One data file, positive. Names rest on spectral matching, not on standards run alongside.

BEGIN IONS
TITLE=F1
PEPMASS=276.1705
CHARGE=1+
276.170 63 C15H22N3O2+ precursor
259.144 100 C15H19N2O2+ (loss of NH3)
231.149 21 C14H19N2O+ (loss of CH3NO)
230.139 10
203.081 8 C11H11N2O2+ (loss of C4H11N)
175.087 20 C10H11N2O+
120.081 14 C8H10N+
112.076 9 C6H10NO+
91.054 12 C7H7+
84.081 22 C5H10N+
END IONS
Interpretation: Ion formula C15H22N3O2+; adduct and structure open. Likely class: Carboxylic acids and derivatives. Retention time: 3.6 min.
Possible structures for C15H21N3O2 [M+H]+ (probability): 3-(4-aminobutyl)-6-benzylpiperazine-2,5-dione, NCCCCC1NC(=O)C(Cc2ccccc2)NC1=O, p=0.41; other, p=0.59

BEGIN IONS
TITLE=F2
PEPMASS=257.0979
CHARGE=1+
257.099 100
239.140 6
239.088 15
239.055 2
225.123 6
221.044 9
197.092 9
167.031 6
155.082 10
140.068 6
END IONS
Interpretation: No annotation. Retention time: 3.6 min.

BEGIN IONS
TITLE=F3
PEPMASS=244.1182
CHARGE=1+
244.118 100 C11H18NO5+ precursor
226.109 29 C11H16NO4+ (loss of H2O)
208.097 80 C11H14NO3+ (loss of 2 H2O)
198.112 8 C10H16NO3+ (loss of CH2O2)
198.077 8 C9H12NO4+ (loss of C2H6O)
196.097 15 C10H14NO3+ (loss of CH4O2)
124.076 4 C7H10NO+
112.076 27 C6H10NO+
100.076 31 C5H10NO+
97.028 9 C5H5O2+
END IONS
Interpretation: Ion formula C11H18NO5+; adduct and structure open. Retention time: 3.8 min.
Possible structures for C11H19NO6 [M+H-H2O]+ (probability): O=C1CCCCN1CC1(O)OC(CO)C(O)C1O (in silico), p=0.09; O=C1CCCCN1CC1(O)OCC(O)C(O)C1O (in silico), p=0.04; other, p=0.87

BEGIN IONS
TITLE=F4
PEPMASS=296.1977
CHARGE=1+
296.197 100 C15H26N3O3+ precursor
278.187 5 C15H24N3O2+ (loss of H2O)
255.083 7
209.129 67 C11H17N2O2+ (loss of C4H9NO)
181.134 6 C10H17N2O+
179.118 5 C10H15N2O+
125.071 13 C6H9N2O+
84.081 8 C5H10N+
END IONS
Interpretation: Likely formula C15H25N3O3 ([M+H]+, ion C15H26N3O3+). Retention time: 3.6 min.

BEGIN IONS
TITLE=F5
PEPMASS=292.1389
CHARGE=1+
260.100 10
246.134 100 C11H20NO5+ (loss of CH2O2)
144.102 24 C7H14NO2+
98.096 17 C6H12N+
88.039 33 C3H6NO2+
END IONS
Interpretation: Likely formula C12H21NO7 ([M+H]+, ion C12H22NO7+). Retention time: 3.7 min.

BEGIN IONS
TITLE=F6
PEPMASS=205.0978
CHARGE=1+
205.097 24 C11H13N2O2+ precursor
188.071 100 C11H10NO2+ (loss of NH3)
159.092 10 C10H11N2+ (loss of CH2O2)
146.060 78 C9H8NO+ (loss of C2H5NO)
144.081 12 C10H10N+ (loss of CH3NO2)
118.065 9 C8H8N+ (loss of C3H5NO2)
END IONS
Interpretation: [M+H]+, C11H12N2O2, NC(Cc1c[nH]c2ccccc12)C(=O)O, Tryptophan [level 2] Could also be O=C(O)CNCc1c[nH]c2ccccc12. Retention time: 3.8 min.

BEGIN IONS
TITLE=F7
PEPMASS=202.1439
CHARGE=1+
202.144 46 C10H20NO3+ precursor
158.118 62 C8H16NO2+ (loss of C2H4O)
156.139 100 C9H18NO+ (loss of CH2O2)
142.123 5 C8H16NO+ (loss of C2H4O2)
140.107 15 C8H14NO+ (loss of C2H6O2)
114.092 28 C6H12NO+ (loss of C4H8O2)
100.076 6 C5H10NO+
98.097 7 C6H12N+
87.068 8
86.060 9 C4H8NO+
END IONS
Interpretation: Likely formula C10H19NO3 ([M+H]+, ion C10H20NO3+). Likely class: Carboxylic acids and derivatives. Retention time: 3.6 min.
Possible structures for C10H19NO3 [M+H]+ (probability): CC(=O)C(C)NC(CC(C)C)C(=O)O (in silico), p=0.13; other, p=0.87

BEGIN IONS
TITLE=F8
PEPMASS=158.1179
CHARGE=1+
158.118 100 C8H16NO2+ precursor
140.107 39 C8H14NO+ (loss of H2O)
125.003 4
122.096 7 C8H12N+ (loss of 2 H2O)
98.097 80 C6H12N+ (loss of C2H4O2)
98.060 7 C5H8NO+ (loss of C3H8O)
96.081 6 C6H10N+ (loss of C2H6O2)
88.076 10 C4H10NO+ (loss of C4H6O)
87.068 38
86.060 41 C4H8NO+ (loss of C4H8O)
END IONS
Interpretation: Ion formula C8H16NO2+; adduct and structure open. Retention time: 3.8 min.

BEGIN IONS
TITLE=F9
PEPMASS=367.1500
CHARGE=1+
349.140 64
332.113 61 C17H18NO6+ (loss of H2O + NH3)
276.123 25 C15H18NO4+ (loss of C2H5NO3)
258.113 33 C15H16NO3+
235.108 24
229.097 100 C13H13N2O2+
188.071 92 C11H10NO2+
156.081 32 C11H10N+
146.060 44 C9H8NO+
144.081 38 C10H10N+
END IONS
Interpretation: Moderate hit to 1-beta-D-Glucopyranosyl-L-tryptophan, NC(Cc1cn(C2OC(CO)C(O)C(O)C2O)c2ccccc12)C(=O)O; C17H22N2O7 as [M+H]+. The formula is firmer than the structure. Retention time: 3.9 min.

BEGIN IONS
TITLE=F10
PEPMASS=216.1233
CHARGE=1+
216.123 100 C10H18NO4+ precursor
198.113 76 C10H16NO3+ (loss of H2O)
198.076 22
180.102 46 C10H14NO2+ (loss of 2 H2O)
170.154 19
170.081 19 C8H12NO3+ (loss of C2H6O)
129.055 22 C6H9O3+ (loss of C4H9NO)
128.071 31 C6H10NO2+ (loss of C4H8O2)
110.060 22 C6H8NO+
88.076 24 C4H10NO+
END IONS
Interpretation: Ion formula C10H18NO4+; adduct and structure open. Retention time: 3.8 min.

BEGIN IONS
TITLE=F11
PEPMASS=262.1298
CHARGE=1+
244.118 100 C11H18NO5+ (loss of H2O)
226.107 22 C11H16NO4+ (loss of 2 H2O)
208.097 47 C11H14NO3+ (loss of 3 H2O)
199.097 6 C10H15O4+ (loss of CH5NO2)
196.097 13 C10H14NO3+ (loss of CH6O3)
112.076 17 C6H10NO+
100.076 31 C5H10NO+
97.029 13 C5H5O2+
84.081 5 C5H10N+
END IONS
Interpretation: Likely formula C11H19NO6 ([M+H]+, ion C11H20NO6+). Retention time: 3.7 min.
Possible structures for C11H19NO6 [M+H]+ (probability): O=C1CCCCN1CC1(O)OC(CO)C(O)C1O (in silico), p=0.12; CC1CCC(=O)N1CC1(O)OCC(O)C(O)C1O, p=0.07; O=C1CCCCN1CC1(O)OCC(O)C(O)C1O (in silico), p=0.05; O=C1CCCCN1C1OC(CO)C(O)C(O)C1O, p=0.05; other, p=0.71

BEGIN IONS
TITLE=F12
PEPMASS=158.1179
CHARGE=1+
158.118 100 C8H16NO2+ precursor
140.107 40 C8H14NO+ (loss of H2O)
122.096 7 C8H12N+ (loss of 2 H2O)
112.076 4 C6H10NO+ (loss of C2H6O)
98.096 81 C6H12N+ (loss of C2H4O2)
96.081 6 C6H10N+ (loss of C2H6O2)
88.076 10 C4H10NO+ (loss of C4H6O)
87.068 35
86.060 42 C4H8NO+ (loss of C4H8O)
END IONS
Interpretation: Ion formula C8H16NO2+; adduct and structure open. Retention time: 3.6 min.

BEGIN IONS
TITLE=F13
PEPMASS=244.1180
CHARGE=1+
244.118 100 C11H18NO5+ precursor
226.108 30 C11H16NO4+ (loss of H2O)
208.097 77 C11H14NO3+ (loss of 2 H2O)
198.112 8 C10H16NO3+ (loss of CH2O2)
196.097 14 C10H14NO3+ (loss of CH4O2)
194.118 5
164.071 6 C9H10NO2+ (loss of C2H8O3)
112.076 18 C6H10NO+
100.076 28 C5H10NO+
97.029 10 C5H5O2+
END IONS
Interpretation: Ion formula C11H18NO5+; adduct and structure open. Likely class: Organooxygen compounds. Possibly an in-source product of F11. Retention time: 3.7 min.

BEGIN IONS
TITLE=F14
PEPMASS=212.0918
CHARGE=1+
212.092 100 C10H14NO4+ precursor
195.123 1
194.081 10 C10H12NO3+ (loss of H2O)
166.086 2 C9H12NO2+ (loss of CH2O2)
152.071 3 C8H10NO2+ (loss of C2H4O2)
124.039 22 C6H6NO2+ (loss of C4H8O2)
89.060 1 C4H9O2+
END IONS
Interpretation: Likely formula C10H13NO4 ([M+H]+, ion C10H14NO4+). Retention time: 3.6 min.

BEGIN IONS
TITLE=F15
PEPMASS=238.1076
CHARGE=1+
238.106 12 C12H16NO4+ precursor
192.102 100 C11H14NO2+ (loss of CH2O2)
178.087 4 C10H12NO2+ (loss of C2H4O2)
132.081 44 C9H10N+
END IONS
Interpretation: Likely formula C12H15NO4 ([M+H]+, ion C12H16NO4+). Likely class: Carboxylic acids and derivatives. Retention time: 3.8 min.
Possible structures for C12H15NO4 [M+H]+ (probability): 2-(2-carboxyethylamino)-3-phenylpropanoic acid, O=C(O)CCNC(Cc1ccccc1)C(=O)O (in silico), p=0.22; other, p=0.78

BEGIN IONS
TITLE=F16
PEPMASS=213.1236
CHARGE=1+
213.124 100 C10H17N2O3+ precursor
195.113 46 C10H15N2O2+ (loss of H2O)
177.102 55 C10H13N2O+ (loss of 2 H2O)
165.102 4 C9H13N2O+ (loss of CH4O2)
151.087 5 C8H11N2O+ (loss of C2H6O2)
149.107 22 C9H13N2+ (loss of CH2O2 + H2O)
147.092 5 C9H11N2+ (loss of CH6O3)
135.092 39 C8H11N2+ (loss of C2H6O3)
123.092 6 C7H11N2+ (loss of C3H6O3)
88.076 6 C4H10NO+
END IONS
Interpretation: Likely formula C10H16N2O3 ([M+H]+, ion C10H17N2O3+). Likely class: Diazines. Retention time: 3.9 min.
Possible structures for C10H16N2O3 [M+H]+ (probability): Cc1cnc(C)c(CC(O)C(O)CO)n1 (in silico), p=0.08; 4-(5,6-dimethylpyrazin-2-yl)butane-1,2,3-triol, Cc1ncc(CC(O)C(O)CO)nc1C, p=0.07; Cc1cnc(CC(O)C(O)CO)c(C)n1 (in silico), p=0.04; other, p=0.81

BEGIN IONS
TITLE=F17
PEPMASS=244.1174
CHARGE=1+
244.118 100 C11H18NO5+ precursor
226.109 28 C11H16NO4+ (loss of H2O)
212.128 17
208.097 52 C11H14NO3+ (loss of 2 H2O)
198.112 25 C10H16NO3+ (loss of CH2O2)
196.097 16 C10H14NO3+ (loss of CH4O2)
194.117 15
112.076 26 C6H10NO+
100.076 41 C5H10NO+
97.029 16 C5H5O2+
END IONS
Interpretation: Ion formula C11H18NO5+; adduct and structure open. Retention time: 3.7 min.
Possible structures for C11H19NO6 [M+H-H2O]+ (probability): O=C1CCCCN1CC1(O)OC(CO)C(O)C1O (in silico), p=0.09; O=C1CCCCN1CC1(O)OCC(O)C(O)C1O (in silico), p=0.04; other, p=0.87

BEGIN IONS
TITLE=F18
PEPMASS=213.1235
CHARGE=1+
213.124 100 C10H17N2O3+ precursor
195.113 44 C10H15N2O2+ (loss of H2O)
177.102 62 C10H13N2O+ (loss of 2 H2O)
165.102 5 C9H13N2O+ (loss of CH4O2)
159.092 4 C10H11N2+ (loss of 3 H2O)
151.087 7 C8H11N2O+ (loss of C2H6O2)
149.108 25 C9H13N2+ (loss of CH2O2 + H2O)
147.092 4 C9H11N2+ (loss of CH6O3)
135.092 43 C8H11N2+ (loss of C2H6O3)
123.092 7 C7H11N2+ (loss of C3H6O3)
END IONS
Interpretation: Likely formula C10H16N2O3 ([M+H]+, ion C10H17N2O3+). Likely class: Diazines. Retention time: 3.8 min.
Possible structures for C10H16N2O3 [M+H]+ (probability): Cc1cnc(C)c(CC(O)C(O)CO)n1 (in silico), p=0.08; 4-(5,6-dimethylpyrazin-2-yl)butane-1,2,3-triol, Cc1ncc(CC(O)C(O)CO)nc1C, p=0.07; Cc1cnc(CC(O)C(O)CO)c(C)n1 (in silico), p=0.04; other, p=0.81

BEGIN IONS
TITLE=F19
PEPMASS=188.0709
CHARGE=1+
188.070 34 C11H10NO2+ precursor
170.118 8
170.063 13
146.060 100 C9H8NO+ (loss of C2H2O)
144.081 20 C10H10N+ (loss of CO2)
128.071 8
118.065 19 C8H8N+ (loss of C3H2O2)
114.055 29
111.081 65
93.070 10
END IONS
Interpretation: Ion formula C11H10NO2+; adduct and structure open. Retention time: 3.8 min.

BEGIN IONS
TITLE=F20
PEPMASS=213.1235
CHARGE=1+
213.123 100 C10H17N2O3+ precursor
195.113 40 C10H15N2O2+ (loss of H2O)
195.076 8
185.128 8 C9H17N2O2+ (loss of CO)
177.102 52 C10H13N2O+ (loss of 2 H2O)
167.081 10 C8H11N2O2+ (loss of C2H6O)
149.108 22 C9H13N2+ (loss of CH2O2 + H2O)
135.092 33 C8H11N2+ (loss of C2H6O3)
123.092 10 C7H11N2+ (loss of C3H6O3)
88.076 10 C4H10NO+
END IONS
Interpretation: Likely formula C10H16N2O3 ([M+H]+, ion C10H17N2O3+). Retention time: 3.7 min.
Possible structures for C10H16N2O3 [M+H]+ (probability): Cc1cnc(C)c(CC(O)C(O)CO)n1 (in silico), p=0.08; 4-(5,6-dimethylpyrazin-2-yl)butane-1,2,3-triol, Cc1ncc(CC(O)C(O)CO)nc1C, p=0.07; Cc1cnc(CC(O)C(O)CO)c(C)n1 (in silico), p=0.04; other, p=0.81

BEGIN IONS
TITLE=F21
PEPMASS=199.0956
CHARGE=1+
199.096 33 C10H15O4+ precursor
141.091 9 C8H13O2+ (loss of C2H2O2)
127.039 18 C6H7O3+ (loss of C4H8O)
125.003 10
109.029 11 C6H5O2+ (loss of C4H10O2)
101.060 13 C5H9O2+ (loss of C5H6O2)
100.076 11
99.044 100 C5H7O2+
97.028 8 C5H5O2+
81.034 8 C5H5O+
END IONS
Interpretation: Ion formula C10H15O4+; adduct and structure open. Retention time: 3.7 min.

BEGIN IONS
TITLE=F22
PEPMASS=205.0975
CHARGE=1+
188.071 100 C11H10NO2+ (loss of NH3)
170.060 4 C11H8NO+ (loss of H2O + NH3)
159.092 8 C10H11N2+ (loss of CH2O2)
146.060 74 C9H8NO+ (loss of C2H5NO)
144.081 12 C10H10N+ (loss of CH3NO2)
132.081 4 C9H10N+ (loss of C2H3NO2)
118.065 9 C8H8N+ (loss of C3H5NO2)
END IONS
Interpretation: Level 2: Tryptophan | C11H12N2O2 | [M+H]+ | NC(Cc1c[nH]c2ccccc12)C(=O)O The spectrum does not separate it from O=C(O)CNCc1c[nH]c2ccccc12. Belongs to Indoles and derivatives. Retention time: 3.9 min.

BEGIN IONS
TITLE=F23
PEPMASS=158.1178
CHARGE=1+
158.118 100 C8H16NO2+ precursor
140.107 40 C8H14NO+ (loss of H2O)
122.096 6 C8H12N+ (loss of 2 H2O)
112.076 3 C6H10NO+ (loss of C2H6O)
98.096 77 C6H12N+ (loss of C2H4O2)
96.081 6 C6H10N+ (loss of C2H6O2)
88.076 10 C4H10NO+ (loss of C4H6O)
87.068 36
86.060 40 C4H8NO+ (loss of C4H8O)
END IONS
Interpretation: Ion formula C8H16NO2+; adduct and structure open. Retention time: 3.7 min.

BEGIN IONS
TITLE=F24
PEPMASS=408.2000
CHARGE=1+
288.155 46 C12H22N3O5+
271.129 33 C12H19N2O5+
246.146 34 C10H20N3O4+
229.119 100 C10H17N2O4+
212.092 73 C10H14NO4+
187.108 28 C8H15N2O3+
183.113 39 C9H15N2O2+
166.086 59 C9H12NO2+
141.102 21 C7H13N2O+
86.097 29 C5H12N+
END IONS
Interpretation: Likely formula C16H29N3O9 ([M+H]+, ion C16H30N3O9+). Retention time: 3.9 min.
Possible structures for C16H29N3O9 [M+H]+ (probability): CC(C)CC(NC(=O)C(N)CC(=O)NC1OC(CO)C(O)C(O)C1O)C(=O)O (in silico), p=0.11; CCC(C)C(NC(=O)C(N)CC(=O)NC1OC(CO)C(O)C(O)C1O)C(=O)O (in silico), p=0.04; other, p=0.85

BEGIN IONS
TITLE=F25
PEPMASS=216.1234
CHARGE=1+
216.123 100 C10H18NO4+ precursor
198.113 67 C10H16NO3+ (loss of H2O)
180.102 33 C10H14NO2+ (loss of 2 H2O)
156.102 13 C8H14NO2+ (loss of C2H4O2)
152.107 14 C9H14NO+ (loss of CH2O2 + H2O)
138.091 16 C8H12NO+ (loss of C2H6O3)
128.071 14 C6H10NO2+ (loss of C4H8O2)
127.063 15
88.076 25 C4H10NO+
86.060 15 C4H8NO+
END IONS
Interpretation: Ion formula C10H18NO4+; adduct and structure open. Retention time: 3.9 min.

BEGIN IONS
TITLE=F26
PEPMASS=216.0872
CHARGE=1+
216.087 63 C9H14NO5+ precursor
198.113 34
198.076 78 C9H12NO4+ (loss of H2O)
170.081 83 C8H12NO3+ (loss of CH2O2)
152.071 67 C8H10NO2+ (loss of CH2O2 + H2O)
129.055 100 C6H9O3+ (loss of C3H5NO2)
128.071 24 C6H10NO2+ (loss of C3H4O3)
111.044 65 C6H7O2+
110.060 87 C6H8NO+
88.039 58 C3H6NO2+
END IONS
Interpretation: Likely formula C9H13NO5 ([M+H]+, ion C9H14NO5+). Retention time: 3.6 min.

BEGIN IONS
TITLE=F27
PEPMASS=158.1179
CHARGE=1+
158.118 100 C8H16NO2+ precursor
140.107 39 C8H14NO+ (loss of H2O)
125.003 17
122.097 6 C8H12N+ (loss of 2 H2O)
114.091 10 C6H12NO+ (loss of C2H4O)
106.992 9
98.097 74 C6H12N+ (loss of C2H4O2)
88.076 8 C4H10NO+ (loss of C4H6O)
87.068 32
86.060 41 C4H8NO+ (loss of C4H8O)
END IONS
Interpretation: Likely formula C8H15NO2 ([M+H]+, ion C8H16NO2+). Retention time: 3.9 min.

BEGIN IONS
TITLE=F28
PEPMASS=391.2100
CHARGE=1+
373.198 16 C17H29N2O7+ (loss of H2O)
355.187 100 C17H27N2O6+ (loss of 2 H2O)
229.155 13 C11H21N2O3+
214.108 11 C10H16NO4+
196.097 8 C10H14NO3+
149.023 27 C8H5O3+
81.034 11 C5H5O+
END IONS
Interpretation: Likely formula C17H30N2O8 ([M+H]+, ion C17H31N2O8+). Likely class: Carboxylic acids and derivatives. Retention time: 3.6 min.
Possible structures for C17H30N2O8 [M+H]+ (probability): CC(C)CC(NC(=O)C1CCCN1CC(=O)C(O)C(O)C(O)CO)C(=O)O (in silico), p=0.11; CCC(C)C(NC(=O)C1CCCN1CC(=O)C(O)C(O)C(O)CO)C(=O)O (in silico), p=0.03; other, p=0.86

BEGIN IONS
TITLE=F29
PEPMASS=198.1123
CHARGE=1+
198.113 100 C10H16NO3+ precursor
180.102 28 C10H14NO2+ (loss of H2O)
156.102 8 C8H14NO2+ (loss of C2H2O)
152.107 11 C9H14NO+ (loss of CH2O2)
138.092 13 C8H12NO+ (loss of C2H4O2)
128.071 7 C6H10NO2+ (loss of C4H6O)
112.095 15
111.092 9
101.060 57 C5H9O2+ (loss of C5H7NO)
83.049 13 C5H7O+
END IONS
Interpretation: Ion formula C10H16NO3+; adduct and structure open. Retention time: 3.9 min.

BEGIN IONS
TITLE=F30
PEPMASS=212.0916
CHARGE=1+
212.092 100 C10H14NO4+ precursor
194.081 14 C10H12NO3+ (loss of H2O)
180.066 2 C9H10NO3+ (loss of CH4O)
170.985 1
166.086 6 C9H12NO2+ (loss of CH2O2)
152.071 4 C8H10NO2+ (loss of C2H4O2)
147.970 2
142.105 1
128.070 2 C6H10NO2+ (loss of C4H4O2)
124.039 18 C6H6NO2+ (loss of C4H8O2)
END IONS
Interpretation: Ion formula C10H14NO4+; adduct and structure open. Retention time: 3.7 min.

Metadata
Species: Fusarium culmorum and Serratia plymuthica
Acquired on: Q-Exactive
Preparation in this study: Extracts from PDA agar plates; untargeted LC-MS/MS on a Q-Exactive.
Medium: PDA agar
Treatment: co-culture interaction zone
Data set: Fusarium - Serratia Interaction
